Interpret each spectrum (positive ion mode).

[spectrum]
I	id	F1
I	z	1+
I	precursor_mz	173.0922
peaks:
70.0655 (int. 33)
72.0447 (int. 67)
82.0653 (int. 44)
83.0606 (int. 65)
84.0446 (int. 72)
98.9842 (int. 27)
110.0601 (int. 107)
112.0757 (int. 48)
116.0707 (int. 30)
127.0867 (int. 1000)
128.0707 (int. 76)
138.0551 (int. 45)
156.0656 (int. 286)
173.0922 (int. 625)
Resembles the [M+H]+ spectrum of 5-hydroxyectoine (CC1=NC(C(=O)O)C(O)CN1, m/z 159.0764); the precursor differs by +CH2. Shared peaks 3, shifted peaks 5. That gives C7H12N2O3 ([M+H]+). The link is tentative. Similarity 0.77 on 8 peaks. Eluted at 1.1 min.
Annotated peaks: 70.0655 = C4H8N+; 72.0447 = C3H6NO+; 83.0606 = C4H7N2+ (loss of C3H6O3); 84.0446 = C4H6NO+ (loss of C3H7NO2); 110.0601 = C6H8NO+ (loss of CH5NO2); 127.0867 = C6H11N2O+ (loss of CH2O2); 173.0922 = precursor

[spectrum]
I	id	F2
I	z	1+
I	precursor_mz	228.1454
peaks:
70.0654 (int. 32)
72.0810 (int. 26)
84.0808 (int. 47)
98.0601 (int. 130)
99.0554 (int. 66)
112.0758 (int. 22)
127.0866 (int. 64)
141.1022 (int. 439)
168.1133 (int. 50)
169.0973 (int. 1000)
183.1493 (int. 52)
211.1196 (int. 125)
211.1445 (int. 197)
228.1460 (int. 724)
The ion is C9H18N5O2+. (p = 0.99). Eluted at 1.2 min.
Annotated peaks: 84.0808 = C5H10N+; 98.0601 = C5H8NO+; 99.0554 = C4H7N2O+; 127.0866 = C6H11N2O+; 141.1022 = C7H13N2O+ (loss of C2H5N3O); 168.1133 = C8H14N3O+ (loss of CH4N2O); 169.0973 = C8H13N2O2+ (loss of CH5N3); 211.1196 = C9H15N4O2+ (loss of NH3); 228.1460 = precursor

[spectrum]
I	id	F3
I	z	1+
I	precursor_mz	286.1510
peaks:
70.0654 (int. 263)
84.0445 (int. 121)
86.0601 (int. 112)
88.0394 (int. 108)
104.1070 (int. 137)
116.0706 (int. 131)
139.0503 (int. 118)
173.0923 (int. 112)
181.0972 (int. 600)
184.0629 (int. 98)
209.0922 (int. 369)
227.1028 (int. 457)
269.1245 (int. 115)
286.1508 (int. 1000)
Likely formula C11H19N5O4 ([M+H]+, ion C11H20N5O4+). (p = 0.94). Eluted at 1.2 min.
Structure candidates for C11H19N5O4 [M+H]+, most likely first: cyclo(L-arginyl-glutamyl), N=C(N)NCCCC1NC(=O)C(CCC(=O)O)NC1=O (0.48); something else (0.52)
Annotated peaks: 70.0654 = C4H8N+; 84.0445 = C4H6NO+; 86.0601 = C4H8NO+; 88.0394 = C3H6NO2+; 104.1070 = C5H14NO+; 116.0706 = C5H10NO2+; 139.0503 = C6H7N2O2+; 173.0923 = C7H13N2O3+; 181.0972 = C9H13N2O2+; 209.0922 = C10H13N2O3+ (loss of CH7N3O); 227.1028 = C10H15N2O4+ (loss of CH5N3); 269.1245 = C11H17N4O4+ (loss of NH3); 286.1508 = precursor

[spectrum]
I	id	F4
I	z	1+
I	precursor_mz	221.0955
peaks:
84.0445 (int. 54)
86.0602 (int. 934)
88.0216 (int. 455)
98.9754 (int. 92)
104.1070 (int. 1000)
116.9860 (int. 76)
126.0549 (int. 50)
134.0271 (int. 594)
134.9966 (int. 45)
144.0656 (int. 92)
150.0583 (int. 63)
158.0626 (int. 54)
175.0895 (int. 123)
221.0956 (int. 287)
Likely formula C8H16N2O3S ([M+H]+, ion C8H17N2O3S+). Likely class: Carboxylic acids and derivatives. (p = 0.95). Eluted at 1.3 min.
Structure candidates for C8H16N2O3S [M+H]+, most likely first: S-(2-acetamidoethyl)-homocysteine, CC(=O)NCCSCCC(N)C(=O)O (0.32); something else (0.68)
Annotated peaks: 84.0445 = C4H6NO+; 86.0602 = C4H8NO+; 88.0216 = C3H6NS+; 104.1070 = C5H14NO+; 126.0549 = C6H8NO2+ (loss of C2H9NOS); 134.0271 = C4H8NO2S+ (loss of C4H9NO); 144.0656 = C6H10NO3+ (loss of C2H7NS); 150.0583 = C5H12NO2S+ (loss of C3H5NO); 158.0626 = C7H12NOS+ (loss of CH5NO2); 175.0895 = C7H15N2OS+ (loss of CH2O2); 221.0956 = precursor

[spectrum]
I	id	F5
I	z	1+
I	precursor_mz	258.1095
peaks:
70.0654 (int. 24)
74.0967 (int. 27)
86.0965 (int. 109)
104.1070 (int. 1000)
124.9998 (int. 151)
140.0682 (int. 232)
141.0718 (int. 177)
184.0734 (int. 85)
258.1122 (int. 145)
The ion is C8H21NO6P+. Likely class: Glycerophospholipids. (p = 1.00). Eluted at 1.4 min.
Annotated peaks: 86.0965 = C5H12N+; 104.1070 = C5H14NO+; 124.9998 = C2H6O4P+; 184.0734 = C5H15NO4P+ (loss of C3H6O2); 258.1122 = precursor

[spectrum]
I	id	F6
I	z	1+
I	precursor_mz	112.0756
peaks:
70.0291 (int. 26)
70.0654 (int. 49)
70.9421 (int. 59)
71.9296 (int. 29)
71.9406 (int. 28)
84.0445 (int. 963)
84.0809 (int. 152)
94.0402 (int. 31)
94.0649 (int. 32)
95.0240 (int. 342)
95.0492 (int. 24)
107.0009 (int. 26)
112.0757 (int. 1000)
The ion is C6H10NO+. (p = 1.00). Eluted at 1.5 min.
Annotated peaks: 70.0654 = C4H8N+ (loss of C2H2O); 84.0445 = C4H6NO+ (loss of C2H4); 84.0809 = C5H10N+ (loss of CO); 112.0757 = precursor

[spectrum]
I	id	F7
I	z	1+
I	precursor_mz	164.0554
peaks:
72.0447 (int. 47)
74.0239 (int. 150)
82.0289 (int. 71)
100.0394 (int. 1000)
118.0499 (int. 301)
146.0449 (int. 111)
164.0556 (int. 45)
The ion is C5H10NO5+. (p = 1.00). Eluted at 1.5 min.
Annotated peaks: 72.0447 = C3H6NO+ (loss of C2H4O4); 74.0239 = C2H4NO2+ (loss of C3H6O3); 82.0289 = C4H4NO+ (loss of CH6O4); 100.0394 = C4H6NO2+ (loss of CH2O2 + H2O); 118.0499 = C4H8NO3+ (loss of CH2O2); 146.0449 = C5H8NO4+ (loss of H2O); 164.0556 = precursor

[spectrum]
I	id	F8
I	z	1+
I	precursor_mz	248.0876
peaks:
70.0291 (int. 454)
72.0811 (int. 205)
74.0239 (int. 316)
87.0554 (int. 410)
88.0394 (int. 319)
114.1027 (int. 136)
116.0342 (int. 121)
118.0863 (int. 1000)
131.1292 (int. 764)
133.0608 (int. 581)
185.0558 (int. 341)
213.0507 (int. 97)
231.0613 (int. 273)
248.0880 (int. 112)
The ion is C8H14N3O6+. Likely class: Carboxylic acids and derivatives. (p = 1.00). Eluted at 1.6 min.
Annotated peaks: 70.0291 = C3H4NO+; 72.0811 = C4H10N+; 74.0239 = C2H4NO2+; 87.0554 = C3H7N2O+; 88.0394 = C3H6NO2+; 114.1027 = C5H12N3+; 116.0342 = C4H6NO3+; 118.0863 = C5H12NO2+; 133.0608 = C4H9N2O3+; 185.0558 = C7H9N2O4+ (loss of CH5NO2); 213.0507 = C8H9N2O5+ (loss of H2O + NH3); 231.0613 = C8H11N2O6+ (loss of NH3); 248.0880 = precursor

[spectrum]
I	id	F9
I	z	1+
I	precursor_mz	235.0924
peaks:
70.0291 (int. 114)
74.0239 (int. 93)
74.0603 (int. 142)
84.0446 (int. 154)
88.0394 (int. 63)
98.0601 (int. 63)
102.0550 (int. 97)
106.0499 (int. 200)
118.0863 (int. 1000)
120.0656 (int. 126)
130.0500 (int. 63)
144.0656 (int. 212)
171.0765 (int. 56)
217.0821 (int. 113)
Likely formula C8H14N2O6 ([M+H]+, ion C8H15N2O6+). (p = 0.99). Eluted at 1.6 min.
Structure candidates for C8H14N2O6 [M+H]+, most likely first: beta-aspartyl-threonine, CC(O)C(NC(=O)CC(N)C(=O)O)C(=O)O (0.28); aspartylthreonine, CC(O)C(NC(=O)C(N)CC(=O)O)C(=O)O (0.05); something else (0.67)
Annotated peaks: 70.0291 = C3H4NO+; 74.0239 = C2H4NO2+; 74.0603 = C3H8NO+; 84.0446 = C4H6NO+; 88.0394 = C3H6NO2+; 98.0601 = C5H8NO+; 102.0550 = C4H8NO2+; 106.0499 = C3H8NO3+; 118.0863 = C5H12NO2+; 120.0656 = C4H10NO3+; 130.0500 = C5H8NO3+; 144.0656 = C6H10NO3+ (loss of C2H5NO3); 171.0765 = C7H11N2O3+ (loss of CH2O2 + H2O); 217.0821 = C8H13N2O5+ (loss of H2O)

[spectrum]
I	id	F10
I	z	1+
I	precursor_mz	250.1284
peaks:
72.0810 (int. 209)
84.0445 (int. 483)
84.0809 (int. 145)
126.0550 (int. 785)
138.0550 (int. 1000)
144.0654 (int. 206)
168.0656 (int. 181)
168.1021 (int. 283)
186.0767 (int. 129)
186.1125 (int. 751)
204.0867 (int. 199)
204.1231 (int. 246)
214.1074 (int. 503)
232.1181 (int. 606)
Likely formula C10H19NO6 ([M+H]+, ion C10H20NO6+). Likely class: Organooxygen compounds. (p = 0.97). Eluted at 1.7 min.
Annotated peaks: 72.0810 = C4H10N+; 84.0445 = C4H6NO+; 84.0809 = C5H10N+; 126.0550 = C6H8NO2+; 138.0550 = C7H8NO2+; 144.0654 = C6H10NO3+; 168.0656 = C8H10NO3+ (loss of C2H10O3); 168.1021 = C9H14NO2+ (loss of CH6O4); 186.0767 = C8H12NO4+ (loss of C2H8O2); 186.1125 = C9H16NO3+ (loss of CH2O2 + H2O); 204.0867 = C8H14NO5+ (loss of C2H6O); 204.1231 = C9H18NO4+ (loss of CH2O2); 214.1074 = C10H16NO4+ (loss of 2 H2O); 232.1181 = C10H18NO5+ (loss of H2O)

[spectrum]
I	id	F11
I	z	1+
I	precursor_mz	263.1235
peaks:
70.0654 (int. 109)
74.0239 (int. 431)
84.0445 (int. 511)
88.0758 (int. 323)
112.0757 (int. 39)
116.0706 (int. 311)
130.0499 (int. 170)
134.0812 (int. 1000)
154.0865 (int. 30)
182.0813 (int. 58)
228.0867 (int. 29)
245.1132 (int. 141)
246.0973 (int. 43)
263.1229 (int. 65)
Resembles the [M+H]+ spectrum of .gamma.-Glutamyl-L-glutamic Acid (NC(CCC(=O)NC(CCC(=O)O)C(=O)O)C(=O)O, m/z 277.1030); the precursor differs by +H2 -O. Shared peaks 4, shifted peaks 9. So [M+H]+ of C10H18N2O6. The scaffold is a hypothesis. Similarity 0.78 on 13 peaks. Eluted at 1.8 min.
Annotated peaks: 70.0654 = C4H8N+; 84.0445 = C4H6NO+; 88.0758 = C4H10NO+; 116.0706 = C5H10NO2+; 130.0499 = C5H8NO3+; 134.0812 = C5H12NO3+; 154.0865 = C8H12NO2+; 182.0813 = C9H12NO3+ (loss of CH7NO3); 228.0867 = C10H14NO5+ (loss of H2O + NH3); 245.1132 = C10H17N2O5+ (loss of H2O); 246.0973 = C10H16NO6+ (loss of NH3); 263.1229 = precursor

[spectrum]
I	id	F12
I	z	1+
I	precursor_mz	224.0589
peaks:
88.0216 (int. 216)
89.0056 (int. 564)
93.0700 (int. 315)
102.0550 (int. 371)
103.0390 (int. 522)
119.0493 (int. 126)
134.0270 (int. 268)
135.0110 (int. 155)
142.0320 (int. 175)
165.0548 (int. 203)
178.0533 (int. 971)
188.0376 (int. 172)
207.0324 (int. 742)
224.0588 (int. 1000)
Likely formula C7H13NO5S ([M+H]+, ion C7H14NO5S+). (p = 1.00). Eluted at 1.8 min.
Structure candidates for C7H13NO5S [M+H]+, most likely first: NC(CSCCC(O)C(=O)O)C(=O)O (0.24); 2-amino-4-(2-carboxy-2-hydroxyethyl)sulfanylbutanoic acid, NC(CCSCC(O)C(=O)O)C(=O)O (0.06); something else (0.70)
Annotated peaks: 88.0216 = C3H6NS+; 89.0056 = C3H5OS+; 93.0700 = C7H9+; 102.0550 = C4H8NO2+; 103.0390 = C4H7O3+; 134.0270 = C4H8NO2S+ (loss of C3H6O3); 135.0110 = C4H7O3S+ (loss of C3H7NO2); 142.0320 = C6H8NOS+ (loss of CH6O4); 178.0533 = C6H12NO3S+ (loss of CH2O2); 188.0376 = C7H10NO3S+ (loss of 2 H2O); 207.0324 = C7H11O5S+ (loss of NH3); 224.0588 = precursor

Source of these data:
Organism: Ampelomyces
Instrument: Q Exactive
Material: fungal Mycelia
Method: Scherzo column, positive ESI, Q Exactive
Extract: methanol-water (1:1)
Study: Tomato Endophyte Positive Mode
Accession: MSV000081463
